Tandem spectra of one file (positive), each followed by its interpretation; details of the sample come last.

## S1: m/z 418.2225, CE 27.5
1. 94.066 134 <C6H8N+>
2. 122.060 853 <C7H8NO+>
3. 136.076 226 <C8H10NO+>
4. 164.107 182 <C10H14NO+>
5. 168.065 288 <C8H10NO3+>
6. 171.117 270 <C13H15+>
7. 199.112 175 <C14H15O+>
8. 210.076 242 <C10H12NO4+>
9. 213.128 179 <C15H17O+>
10. 214.135 243 <C15H18O+•>
11. 227.143 265 <C16H19O+>
12. 248.128 200 <C14H18NO3+>
13. 298.178 145 <C16H26O5+•>
14. 336.195 378
15. 354.206 245 <C22H28NO3+ (loss of CH2O2 + H2O)>
16. 382.200 286
17. 400.211 1000 <C23H30NO5+ (loss of H2O)>
18. 418.222 602 <C23H32NO6+ (precursor)>
Result: Ion formula C23H32NO6+; adduct and structure open. Estimated probability 1.00.

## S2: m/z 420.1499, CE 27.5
1. 69.034 328 <C4H5O+>
2. 81.034 352 <C5H5O+>
3. 85.029 1000 <C4H5O2+>
4. 87.008 426 <C3H3O3+>
5. 97.029 394 <C5H5O2+>
6. 99.045 199 <C5H7O2+>
7. 105.019 445 <C3H5O4+>
8. 109.029 334 <C6H5O2+>
9. 127.039 671 <C6H7O3+>
10. 137.060 396 <C8H9O2+>
11. 145.050 311 <C6H9O4+>
12. 151.075 161 <C9H11O2+>
13. 159.029 192 <C6H7O5+>
14. 179.070 291 <C10H11O3+>
15. 203.069 181
16. 221.080 160 <C12H13O4+>
17. 245.080 198 <C14H13O4+>
18. 263.092 287 <C14H15O5+>
Result: C17H26NO11+; most likely C17H22O11 as [M+NH4]+. No structure assigned. Estimated probability 0.98.
Structure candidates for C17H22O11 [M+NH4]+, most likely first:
  O=C(O)CC(=O)OCC1OC(OCCc2ccc(O)c(O)c2)C(O)C(O)C1O (in silico) 0.13
  something else 0.87

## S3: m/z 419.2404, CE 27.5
1. 80.949 20
2. 81.071 15 <C6H9+>
3. 93.070 12
4. 105.070 14 <C8H9+>
5. 107.086 19 <C8H11+>
6. 119.086 11
7. 121.101 17 <C9H13+>
8. 135.117 12
9. 163.112 16 <C11H15O+>
10. 175.149 11
11. 235.130 33 <C12H20NaO3+>
12. 359.219 335 <C20H32NaO4+ (loss of C2H4O2)>
13. 360.222 25
14. 383.217 17
15. 419.240 1000 <C22H36NaO6+ (precursor)>
Result: C22H36NaO6+; most likely C22H36O6 as [M+Na]+. No structure assigned. Estimated probability 0.97.

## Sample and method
Study organism: Leonurus japonicus
Acquired on: Q Exactive
Data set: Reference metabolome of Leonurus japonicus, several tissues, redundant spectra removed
